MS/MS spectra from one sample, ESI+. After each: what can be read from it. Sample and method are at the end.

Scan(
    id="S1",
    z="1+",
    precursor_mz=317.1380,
    ions={137.0595: (100, "C8H9O2+"), 151.0754: (50, "C9H11O2+"), 175.0750: (46, "C11H11O2+"), 178.0624: (41, "C10H10O3+•"), 143.0493: (31, "C10H7O+"), 131.0492: (30, "C9H7O+"), 163.0753: (27, "C10H11O2+"), 103.0542: (23, "C8H7+"), 167.0705: (14, "C9H11O3+"), 161.0596: (13, "C10H9O2+"), 133.0652: (11, "C9H9O+"), 135.0439: (10, "C8H7O2+"), 239.0703: (10, "C15H11O3+"), 267.1031: 9, 107.0851: (9, "C8H11+"), 284.1044: 8, 151.0384: (7, "C8H7O3+"), 299.1286: (7, "C18H19O4+"), 149.0599: (7, "C9H9O2+"), 131.1346: 7, 281.1147: 6, 177.1896: 6, 113.0230: (5, "C5H5O3+")}
)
Ion formula C18H21O5+; adduct and structure open. (p = 1.00). Retention time: 9.3 min.

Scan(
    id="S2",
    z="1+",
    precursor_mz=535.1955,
    ions={203.0699: (100, "C12H11O3+"), 137.0595: (75, "C8H9O2+"), 179.0703: (31, "C10H11O3+"), 161.0596: (26, "C10H9O2+"), 177.0546: (25, "C10H9O3+"), 175.0754: (14, "C11H11O2+"), 337.1052: (14, "C20H17O5+"), 281.0525: 13, 149.0455: 13, 310.1197: (12, "C19H18O4+•"), 297.1131: (10, "C18H17O4+"), 153.0546: (10, "C8H9O3+"), 285.1112: (10, "C17H17O4+"), 309.1100: (10, "C19H17O4+"), 299.0581: 9, 201.0545: (9, "C12H9O3+"), 131.0491: (9, "C9H7O+"), 265.0867: (9, "C17H13O3+"), 215.0702: (9, "C13H11O3+"), 291.1026: (9, "C19H15O3+"), 187.0755: (9, "C12H11O2+"), 307.0924: 8, 149.0591: (8, "C9H9O2+"), 303.3703: 8, 323.1255: (8, "C20H19O4+"), 151.0390: (8, "C8H7O3+"), 353.3143: 7, 118.1366: 7}
)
Ion formula C30H31O9+; adduct and structure open. (p = 0.97). Retention time: 9.3 min.

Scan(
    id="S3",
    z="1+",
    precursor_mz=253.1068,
    ions={235.0965: (100, "C13H15O4+"), 203.0703: (99, "C12H11O3+"), 177.0547: (73, "C10H9O3+"), 191.0707: (41, "C11H11O3+"), 194.0578: (33, "C10H10O4+•"), 209.0813: (31, "C11H13O4+"), 145.0285: 26, 236.0997: 23, 161.0596: (23, "C10H9O2+"), 175.0756: (14, "C11H11O2+"), 204.0742: 14, 147.0803: (13, "C10H11O+"), 149.0602: (10, "C9H9O2+"), 121.0649: (8, "C8H9O+"), 207.0651: (7, "C11H11O4+"), 147.0443: (7, "C9H7O2+"), 55.0180: (7, "C3H3O+"), 131.0490: (6, "C9H7O+"), 163.0397: (6, "C9H7O3+"), 107.0493: (5, "C7H7O+"), 205.9238: 5, 133.0648: (5, "C9H9O+"), 193.0488: (5, "C10H9O4+"), 180.0416: 5, 91.0542: (5, "C7H7+"), 176.0785: 4, 85.0650: (4, "C5H9O+"), 97.9578: 4}
)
C13H17O5+; most likely C13H16O5 as [M+H]+. No structure assigned. Likely class: Cinnamic acids and derivatives. (p = 0.96). Retention time: 9.3 min.

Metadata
Listed for the study as a whole: Aspergillaceae sp., Meruliaceae sp.
MS platform: Q Exactive Plus
Material: unwetted wood shavings
Extract: 50/50 methanol/water
Data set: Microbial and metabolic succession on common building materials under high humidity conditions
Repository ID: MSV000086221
